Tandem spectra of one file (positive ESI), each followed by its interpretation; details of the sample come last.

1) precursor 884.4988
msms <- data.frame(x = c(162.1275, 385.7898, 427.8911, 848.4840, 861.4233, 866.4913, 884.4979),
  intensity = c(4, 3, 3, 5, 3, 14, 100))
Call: No annotation. tR 6.3 min.

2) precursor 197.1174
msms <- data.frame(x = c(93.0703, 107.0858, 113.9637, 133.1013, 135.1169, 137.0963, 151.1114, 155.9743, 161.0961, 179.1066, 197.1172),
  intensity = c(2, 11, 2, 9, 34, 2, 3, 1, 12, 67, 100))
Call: C11H16O3, seen as [M+H]+. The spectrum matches Loliolide, C1(=O)C=C2C(C)(C)CC(O)CC2(C)O1 (MSI level 2). Isomers are not excluded. Compound class: Organoheterocyclic compounds > Benzofurans. tR 6.8 min.
Peak assignments: 93.0703 C7H9+; 107.0858 C8H11+; 133.1013 C10H13+; 135.1169 C10H15+; 137.0963 C9H13O+; 151.1114 C10H15O+; 161.0961 C11H13O+; 179.1066 C11H15O2+; 197.1172 precursor

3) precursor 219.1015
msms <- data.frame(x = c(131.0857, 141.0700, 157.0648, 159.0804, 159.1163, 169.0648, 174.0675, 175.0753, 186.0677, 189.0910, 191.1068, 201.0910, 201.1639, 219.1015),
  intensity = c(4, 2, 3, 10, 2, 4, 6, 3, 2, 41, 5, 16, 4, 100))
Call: The ion is C13H15O3+. tR 7.0 min.
Peak assignments: 131.0857 C10H11+; 157.0648 C11H9O+; 159.0804 C11H11O+; 169.0648 C12H9O+; 174.0675 C11H10O2+•; 175.0753 C11H11O2+; 189.0910 C12H13O2+; 191.1068 C12H15O2+; 201.0910 C13H13O2+; 219.1015 precursor

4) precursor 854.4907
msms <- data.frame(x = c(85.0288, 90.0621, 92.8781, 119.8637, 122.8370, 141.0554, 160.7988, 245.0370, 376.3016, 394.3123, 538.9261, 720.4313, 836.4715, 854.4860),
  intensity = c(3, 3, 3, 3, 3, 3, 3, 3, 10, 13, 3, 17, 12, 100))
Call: No confident match or formula. tR 7.1 min.

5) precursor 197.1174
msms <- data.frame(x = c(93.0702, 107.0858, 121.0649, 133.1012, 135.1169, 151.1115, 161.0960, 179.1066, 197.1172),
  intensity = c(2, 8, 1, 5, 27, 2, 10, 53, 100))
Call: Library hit: Loliolide; C11H16O3; [M+H]+; CC1(C)CC(O)CC2(C)OC(=O)C=C12. Compound class: Organoheterocyclic compounds / Benzofurans. tR 7.3 min.
Peak assignments: 93.0702 C7H9+; 107.0858 C8H11+; 121.0649 C8H9O+; 133.1012 C10H13+; 135.1169 C10H15+; 151.1115 C10H15O+; 161.0960 C11H13O+; 179.1066 C11H15O2+; 197.1172 precursor

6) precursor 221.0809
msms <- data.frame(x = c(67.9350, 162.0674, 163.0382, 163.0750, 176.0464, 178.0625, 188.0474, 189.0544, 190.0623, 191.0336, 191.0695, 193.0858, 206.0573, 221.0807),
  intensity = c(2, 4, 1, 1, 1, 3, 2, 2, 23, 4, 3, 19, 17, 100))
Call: Neutral formula C12H14O5 ([M+H-H2O]+); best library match 3,4,5-Trimethoxycinnamic acid, SMILES COc1cc(C=CC(=O)O)cc(OC)c1OC. Isomers are not excluded. (Phenylpropanoids and polyketides / Cinnamic acids and derivatives). tR 7.4 min.
Peak assignments: 162.0674 C10H10O2+•; 163.0382 C9H7O3+ caffeoyl acylium; 163.0750 C10H11O2+; 178.0625 C10H10O3+•; 189.0544 C11H9O3+; 190.0623 C11H10O3+•; 191.0336 C10H7O4+; 191.0695 C11H11O3+; 193.0858 C11H13O3+; 206.0573 C11H10O4+•; 221.0807 precursor

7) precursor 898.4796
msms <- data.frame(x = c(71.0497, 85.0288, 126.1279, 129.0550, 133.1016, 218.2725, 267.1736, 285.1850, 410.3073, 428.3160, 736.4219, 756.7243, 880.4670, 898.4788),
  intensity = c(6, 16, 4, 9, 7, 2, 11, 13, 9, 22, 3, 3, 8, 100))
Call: Ion C45H72NO17+, likely [M+H]+ of C45H71NO17; structure open. Likely class: Steroids and steroid derivatives. tR 7.6 min.
Peak assignments: 71.0497 C4H7O+; 85.0288 C4H5O2+; 126.1279 C8H16N+; 129.0550 C6H9O3+; 133.1016 C10H13+; 267.1736 C19H23O+; 285.1850 C19H25O2+; 428.3160 C27H42NO3+; 880.4670 C45H70NO16+; 898.4788 precursor
Ranked candidates for C45H71NO17 [M+H]+: CC1CCC2(NC1)OC1CC3C4C(=O)C=C5CC(OC6OC(CO)C(O)C(OC7OC(CO)C(O)C(O)C7O)C6OC6OC(C)C(O)C(O)C6O)CCC5(C)C4CCC3(C)C1C2C (in silico): 0.15; none of these: 0.85

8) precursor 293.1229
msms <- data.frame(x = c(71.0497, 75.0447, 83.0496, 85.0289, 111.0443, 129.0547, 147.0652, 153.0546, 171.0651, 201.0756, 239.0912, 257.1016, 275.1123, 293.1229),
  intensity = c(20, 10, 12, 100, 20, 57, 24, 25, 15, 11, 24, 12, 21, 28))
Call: The ion is C12H21O8+. tR 8.2 min.
Peak assignments: 71.0497 C4H7O+; 75.0447 C3H7O2+; 83.0496 C5H7O+; 85.0289 C4H5O2+; 111.0443 C6H7O2+; 129.0547 C6H9O3+; 147.0652 C6H11O4+; 153.0546 C8H9O3+; 171.0651 C8H11O4+; 201.0756 C9H13O5+; 239.0912 C12H15O5+; 257.1016 C12H17O6+; 275.1123 C12H19O7+; 293.1229 precursor

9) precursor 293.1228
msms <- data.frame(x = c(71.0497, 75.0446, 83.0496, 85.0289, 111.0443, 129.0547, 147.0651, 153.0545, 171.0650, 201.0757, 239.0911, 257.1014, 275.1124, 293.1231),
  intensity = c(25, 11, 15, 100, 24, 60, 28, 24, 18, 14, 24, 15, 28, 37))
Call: The ion is C12H21O8+. tR 8.4 min.
Peak assignments: 71.0497 C4H7O+; 75.0446 C3H7O2+; 83.0496 C5H7O+; 85.0289 C4H5O2+; 111.0443 C6H7O2+; 129.0547 C6H9O3+; 147.0651 C6H11O4+; 153.0545 C8H9O3+; 171.0650 C8H11O4+; 201.0757 C9H13O5+; 239.0911 C12H15O5+; 257.1014 C12H17O6+; 275.1124 C12H19O7+; 293.1231 precursor

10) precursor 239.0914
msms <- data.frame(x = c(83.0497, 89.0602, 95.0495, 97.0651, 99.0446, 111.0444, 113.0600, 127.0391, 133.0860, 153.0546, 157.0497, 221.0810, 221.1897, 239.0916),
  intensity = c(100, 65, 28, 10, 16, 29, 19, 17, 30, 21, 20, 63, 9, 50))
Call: Ion C12H15O5+, likely [M+H]+ of C12H14O5; structure open. tR 8.5 min.
Peak assignments: 83.0497 C5H7O+; 89.0602 C4H9O2+; 95.0495 C6H7O+; 97.0651 C6H9O+; 99.0446 C5H7O2+; 111.0444 C6H7O2+; 113.0600 C6H9O2+; 127.0391 C6H7O3+; 153.0546 C8H9O3+; 157.0497 C7H9O4+; 221.0810 C12H13O4+; 239.0916 precursor
Ranked candidates for C12H14O5 [M+H]+: OCc1ccc(COCc2ccc(CO)o2)o1: 0.07; CC(C=CC(=O)O)=COC1OC(=O)C(C)=C1C: 0.04; none of these: 0.89

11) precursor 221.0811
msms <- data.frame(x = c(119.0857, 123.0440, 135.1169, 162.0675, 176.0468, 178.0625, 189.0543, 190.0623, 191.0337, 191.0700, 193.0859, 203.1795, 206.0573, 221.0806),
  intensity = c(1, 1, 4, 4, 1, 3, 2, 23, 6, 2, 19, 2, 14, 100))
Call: Neutral formula C12H14O5 ([M+H-H2O]+); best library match 3,4,5-Trimethoxycinnamic acid, SMILES COc1cc(C=CC(=O)O)cc(OC)c1OC. (Phenylpropanoids and polyketides > Cinnamic acids and derivatives). tR 8.7 min.
Peak assignments: 162.0675 C10H10O2+•; 178.0625 C10H10O3+•; 189.0543 C11H9O3+; 190.0623 C11H10O3+•; 191.0337 C10H7O4+; 191.0700 C11H11O3+; 193.0859 C11H13O3+; 206.0573 C11H10O4+•; 221.0806 precursor

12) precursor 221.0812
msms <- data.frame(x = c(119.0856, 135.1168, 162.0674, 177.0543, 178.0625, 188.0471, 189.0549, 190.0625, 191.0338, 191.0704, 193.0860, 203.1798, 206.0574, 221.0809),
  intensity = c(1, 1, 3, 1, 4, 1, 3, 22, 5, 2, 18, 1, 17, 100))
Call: The ion is C12H13O4+. Likely class: Cinnamic acids and derivatives. tR 8.8 min.
Peak assignments: 162.0674 C10H10O2+•; 178.0625 C10H10O3+•; 189.0549 C11H9O3+; 190.0625 C11H10O3+•; 191.0338 C10H7O4+; 191.0704 C11H11O3+; 193.0860 C11H13O3+; 206.0574 C11H10O4+•; 221.0809 precursor

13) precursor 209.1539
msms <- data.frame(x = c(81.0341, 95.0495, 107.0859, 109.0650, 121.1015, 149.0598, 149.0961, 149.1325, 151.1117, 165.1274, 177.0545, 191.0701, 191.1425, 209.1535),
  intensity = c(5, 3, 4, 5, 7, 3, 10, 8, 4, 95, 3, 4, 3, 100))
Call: The ion is C13H21O2+. tR 8.9 min.
Peak assignments: 81.0341 C5H5O+; 107.0859 C8H11+; 109.0650 C7H9O+; 121.1015 C9H13+; 149.0961 C10H13O+; 149.1325 C11H17+; 151.1117 C10H15O+; 165.1274 C11H17O+; 209.1535 precursor

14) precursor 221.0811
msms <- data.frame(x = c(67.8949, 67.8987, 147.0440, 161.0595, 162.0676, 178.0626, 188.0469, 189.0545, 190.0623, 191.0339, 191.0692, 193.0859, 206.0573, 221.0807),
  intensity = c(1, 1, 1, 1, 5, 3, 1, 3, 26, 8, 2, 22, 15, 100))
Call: C12H14O5, seen as [M+H-H2O]+. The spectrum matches 3,4,5-Trimethoxycinnamic acid, COc1cc(C=CC(=O)O)cc(OC)c1OC (MSI level 2). No standard was run, so an isomer is possible. (Phenylpropanoids and polyketides / Cinnamic acids and derivatives). tR 9.0 min.
Peak assignments: 147.0440 C9H7O2+ coumaroyl acylium; 161.0595 C10H9O2+; 162.0676 C10H10O2+•; 178.0626 C10H10O3+•; 189.0545 C11H9O3+; 190.0623 C11H10O3+•; 191.0339 C10H7O4+; 193.0859 C11H13O3+; 206.0573 C11H10O4+•; 221.0807 precursor

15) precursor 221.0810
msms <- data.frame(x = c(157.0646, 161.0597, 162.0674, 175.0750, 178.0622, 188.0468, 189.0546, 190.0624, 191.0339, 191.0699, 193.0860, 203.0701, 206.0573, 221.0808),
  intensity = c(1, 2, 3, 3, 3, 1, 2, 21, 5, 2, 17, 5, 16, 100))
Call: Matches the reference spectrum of 3,4,5-Trimethoxycinnamic acid. Formula C12H14O5, ion [M+H-H2O]+, structure COc1cc(C=CC(=O)O)cc(OC)c1OC. Regioisomers cannot be ruled out by MS2. Class: Phenylpropanoids and polyketides / Cinnamic acids and derivatives. tR 9.2 min.
Peak assignments: 161.0597 C10H9O2+; 162.0674 C10H10O2+•; 178.0622 C10H10O3+•; 189.0546 C11H9O3+; 190.0624 C11H10O3+•; 191.0339 C10H7O4+; 191.0699 C11H11O3+; 193.0860 C11H13O3+; 206.0573 C11H10O4+•; 221.0808 precursor

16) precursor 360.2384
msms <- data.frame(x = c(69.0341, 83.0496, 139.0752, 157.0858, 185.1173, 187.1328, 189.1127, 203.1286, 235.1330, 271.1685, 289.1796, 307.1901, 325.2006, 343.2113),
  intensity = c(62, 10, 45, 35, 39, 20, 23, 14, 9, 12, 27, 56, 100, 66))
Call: Ion C18H34NO6+, likely [M+NH4]+ of C18H30O6; structure open. tR 9.3 min.
Peak assignments: 69.0341 C4H5O+; 83.0496 C5H7O+; 139.0752 C8H11O2+; 157.0858 C8H13O3+; 185.1173 C10H17O3+; 187.1328 C10H19O3+; 189.1127 C9H17O4+; 203.1286 C10H19O4+; 289.1796 C18H25O3+; 307.1901 C18H27O4+; 325.2006 C18H29O5+; 343.2113 C18H31O6+

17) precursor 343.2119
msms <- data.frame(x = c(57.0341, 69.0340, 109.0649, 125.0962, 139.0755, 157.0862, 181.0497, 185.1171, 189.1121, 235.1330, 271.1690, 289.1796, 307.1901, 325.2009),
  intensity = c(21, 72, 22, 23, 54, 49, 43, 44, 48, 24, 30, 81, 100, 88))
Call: The ion is C18H31O6+. tR 9.4 min.
Peak assignments: 57.0341 C3H5O+; 69.0340 C4H5O+; 109.0649 C7H9O+; 125.0962 C8H13O+; 139.0755 C8H11O2+; 157.0862 C8H13O3+; 181.0497 C9H9O4+; 185.1171 C10H17O3+; 189.1121 C9H17O4+; 271.1690 C18H23O2+; 289.1796 C18H25O3+; 307.1901 C18H27O4+; 325.2009 C18H29O5+

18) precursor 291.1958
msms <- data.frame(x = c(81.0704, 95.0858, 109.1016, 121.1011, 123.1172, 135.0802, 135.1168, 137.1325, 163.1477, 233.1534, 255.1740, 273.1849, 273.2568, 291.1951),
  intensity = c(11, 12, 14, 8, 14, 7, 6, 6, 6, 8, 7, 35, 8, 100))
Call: The ion is C18H27O3+. tR 9.5 min.
Peak assignments: 81.0704 C6H9+; 95.0858 C7H11+; 109.1016 C8H13+; 121.1011 C9H13+; 123.1172 C9H15+; 135.0802 C9H11O+; 135.1168 C10H15+; 137.1325 C10H17+; 163.1477 C12H19+; 233.1534 C15H21O2+; 255.1740 C18H23O+; 273.1849 C18H25O2+; 291.1951 precursor

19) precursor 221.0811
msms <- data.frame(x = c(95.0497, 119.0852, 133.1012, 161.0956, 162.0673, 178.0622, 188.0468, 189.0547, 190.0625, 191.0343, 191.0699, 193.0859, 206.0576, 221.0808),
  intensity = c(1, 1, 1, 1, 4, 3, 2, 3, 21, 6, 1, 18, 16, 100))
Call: The ion is C12H13O4+. Likely class: Cinnamic acids and derivatives. tR 9.6 min.
Peak assignments: 95.0497 C6H7O+; 119.0852 C9H11+; 133.1012 C10H13+; 162.0673 C10H10O2+•; 178.0622 C10H10O3+•; 189.0547 C11H9O3+; 190.0625 C11H10O3+•; 191.0343 C10H7O4+; 191.0699 C11H11O3+; 193.0859 C11H13O3+; 206.0576 C11H10O4+•; 221.0808 precursor

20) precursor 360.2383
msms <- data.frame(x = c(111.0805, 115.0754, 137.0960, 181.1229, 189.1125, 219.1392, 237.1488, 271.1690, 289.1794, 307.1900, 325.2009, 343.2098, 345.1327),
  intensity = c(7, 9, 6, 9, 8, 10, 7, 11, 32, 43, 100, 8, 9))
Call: The ion is C18H34NO6+. tR 9.7 min.
Peak assignments: 111.0805 C7H11O+; 115.0754 C6H11O2+; 137.0960 C9H13O+; 181.1229 C11H17O2+; 189.1125 C9H17O4+; 271.1690 C18H23O2+; 289.1794 C18H25O3+; 307.1900 C18H27O4+; 325.2009 C18H29O5+

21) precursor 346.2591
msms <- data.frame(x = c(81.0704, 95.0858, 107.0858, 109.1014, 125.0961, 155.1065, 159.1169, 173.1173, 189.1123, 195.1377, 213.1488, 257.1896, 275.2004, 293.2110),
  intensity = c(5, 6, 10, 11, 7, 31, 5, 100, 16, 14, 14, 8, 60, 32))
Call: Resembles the [M+NH4]+ spectrum of FA 18:1;O3 (m/z 348.2744); the precursor differs by -H2. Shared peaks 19, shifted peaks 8. Formula C18H32O5, [M+NH4]+. The scaffold is a hypothesis. tR 9.9 min.
Peak assignments: 107.0858 C8H11+; 109.1014 C8H13+; 125.0961 C8H13O+; 155.1065 C9H15O2+; 159.1169 C12H15+; 173.1173 C9H17O3+; 213.1488 C12H21O3+; 257.1896 C18H25O+; 275.2004 C18H27O2+; 293.2110 C18H29O3+

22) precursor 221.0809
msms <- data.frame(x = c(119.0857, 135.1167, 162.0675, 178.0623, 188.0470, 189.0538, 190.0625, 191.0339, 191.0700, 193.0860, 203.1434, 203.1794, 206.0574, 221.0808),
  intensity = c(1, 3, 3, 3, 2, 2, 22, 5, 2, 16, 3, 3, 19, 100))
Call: The ion is C12H13O4+. Likely class: Cinnamic acids and derivatives. tR 9.9 min.
Peak assignments: 119.0857 C9H11+; 162.0675 C10H10O2+•; 178.0623 C10H10O3+•; 189.0538 C11H9O3+; 190.0625 C11H10O3+•; 191.0339 C10H7O4+; 191.0700 C11H11O3+; 193.0860 C11H13O3+; 206.0574 C11H10O4+•; 221.0808 precursor

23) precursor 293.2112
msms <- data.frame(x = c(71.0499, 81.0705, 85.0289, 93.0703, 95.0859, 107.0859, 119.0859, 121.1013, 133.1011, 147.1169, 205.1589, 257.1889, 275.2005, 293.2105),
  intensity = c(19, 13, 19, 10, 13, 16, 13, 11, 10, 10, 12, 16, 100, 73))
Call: The ion is C18H29O3+. tR 10.1 min.
Peak assignments: 71.0499 C4H7O+; 81.0705 C6H9+; 85.0289 C4H5O2+; 93.0703 C7H9+; 95.0859 C7H11+; 107.0859 C8H11+; 119.0859 C9H11+; 121.1013 C9H13+; 133.1011 C10H13+; 147.1169 C11H15+; 205.1589 C14H21O+; 275.2005 C18H27O2+; 293.2105 precursor

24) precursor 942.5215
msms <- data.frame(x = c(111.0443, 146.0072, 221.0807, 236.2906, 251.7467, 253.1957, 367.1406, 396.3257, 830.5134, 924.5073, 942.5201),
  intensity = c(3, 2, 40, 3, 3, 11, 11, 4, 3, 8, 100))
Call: Unknown. tR 10.3 min.

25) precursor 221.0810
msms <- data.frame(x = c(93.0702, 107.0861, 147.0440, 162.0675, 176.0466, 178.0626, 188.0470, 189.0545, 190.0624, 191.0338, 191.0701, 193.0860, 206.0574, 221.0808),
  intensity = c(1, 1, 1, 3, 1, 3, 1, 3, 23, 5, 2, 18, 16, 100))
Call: [M+H-H2O]+, C12H14O5, COc1cc(C=CC(=O)O)cc(OC)c1OC, 3,4,5-Trimethoxycinnamic acid [level 2]. (Phenylpropanoids and polyketides > Cinnamic acids and derivatives). tR 10.4 min.
Peak assignments: 147.0440 C9H7O2+ coumaroyl acylium; 162.0675 C10H10O2+•; 178.0626 C10H10O3+•; 189.0545 C11H9O3+; 190.0624 C11H10O3+•; 191.0338 C10H7O4+; 191.0701 C11H11O3+; 193.0860 C11H13O3+; 206.0574 C11H10O4+•; 221.0808 precursor

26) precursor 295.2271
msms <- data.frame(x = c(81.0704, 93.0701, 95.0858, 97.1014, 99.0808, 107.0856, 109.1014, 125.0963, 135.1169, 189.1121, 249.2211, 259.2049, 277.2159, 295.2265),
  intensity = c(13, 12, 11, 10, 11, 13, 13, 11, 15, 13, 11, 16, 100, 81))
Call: The ion is C18H31O3+. tR 10.6 min.
Peak assignments: 81.0704 C6H9+; 93.0701 C7H9+; 95.0858 C7H11+; 97.1014 C7H13+; 99.0808 C6H11O+; 107.0856 C8H11+; 109.1014 C8H13+; 125.0963 C8H13O+; 135.1169 C10H15+; 249.2211 C17H29O+; 259.2049 C18H27O+; 277.2159 C18H29O2+; 295.2265 precursor

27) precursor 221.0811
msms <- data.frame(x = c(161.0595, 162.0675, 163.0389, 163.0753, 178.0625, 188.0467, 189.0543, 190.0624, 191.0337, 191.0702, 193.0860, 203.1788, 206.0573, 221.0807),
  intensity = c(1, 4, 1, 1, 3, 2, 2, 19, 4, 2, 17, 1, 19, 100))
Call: C12H14O5, seen as [M+H-H2O]+. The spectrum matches 3,4,5-Trimethoxycinnamic acid, COc1cc(C=CC(=O)O)cc(OC)c1OC (MSI level 2). Class: Phenylpropanoids and polyketides > Cinnamic acids and derivatives. tR 10.6 min.
Peak assignments: 161.0595 C10H9O2+; 162.0675 C10H10O2+•; 163.0389 C9H7O3+ caffeoyl acylium; 163.0753 C10H11O2+; 178.0625 C10H10O3+•; 188.0467 C11H8O3+•; 189.0543 C11H9O3+; 190.0624 C11H10O3+•; 191.0337 C10H7O4+; 191.0702 C11H11O3+; 193.0860 C11H13O3+; 206.0573 C11H10O4+•; 221.0807 precursor

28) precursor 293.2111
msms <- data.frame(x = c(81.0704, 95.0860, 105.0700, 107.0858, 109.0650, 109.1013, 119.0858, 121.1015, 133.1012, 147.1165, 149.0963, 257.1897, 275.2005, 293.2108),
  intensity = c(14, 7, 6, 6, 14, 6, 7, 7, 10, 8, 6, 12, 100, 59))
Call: The ion is C18H29O3+. tR 10.7 min.
Peak assignments: 81.0704 C6H9+; 95.0860 C7H11+; 105.0700 C8H9+; 107.0858 C8H11+; 109.0650 C7H9O+; 109.1013 C8H13+; 119.0858 C9H11+; 121.1015 C9H13+; 133.1012 C10H13+; 147.1165 C11H15+; 149.0963 C10H13O+; 257.1897 C18H25O+; 275.2005 C18H27O2+; 293.2108 precursor

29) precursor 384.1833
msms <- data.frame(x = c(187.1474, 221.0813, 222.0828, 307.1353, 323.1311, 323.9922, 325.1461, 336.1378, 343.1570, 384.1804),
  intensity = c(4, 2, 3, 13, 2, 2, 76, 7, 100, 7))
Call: Unassigned. tR 10.8 min.

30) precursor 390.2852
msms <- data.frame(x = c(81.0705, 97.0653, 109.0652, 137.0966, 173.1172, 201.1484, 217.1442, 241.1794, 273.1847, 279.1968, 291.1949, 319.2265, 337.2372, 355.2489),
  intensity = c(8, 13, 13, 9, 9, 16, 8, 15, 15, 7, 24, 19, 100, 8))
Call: Ion C20H40NO6+, likely [M+NH4]+ of C20H36O6; structure open. tR 10.8 min.
Peak assignments: 81.0705 C6H9+; 97.0653 C6H9O+; 109.0652 C7H9O+; 137.0966 C9H13O+; 173.1172 C9H17O3+; 201.1484 C11H21O3+; 217.1442 C11H21O4+; 241.1794 C14H25O3+; 273.1847 C18H25O2+; 291.1949 C18H27O3+; 319.2265 C20H31O3+; 337.2372 C20H33O4+; 355.2489 C20H35O5+

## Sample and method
Organism or sample type: Solanum
Mass spectrometer: Q Exactive Plus
Preparation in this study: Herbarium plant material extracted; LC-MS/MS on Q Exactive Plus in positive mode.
Run details: method: positive mode, Q Exactive Plus; material: herbarium plant specimen
Dataset: RFA Herbarium Solanum samples 2018
Keywords: Solanum, Herbarium
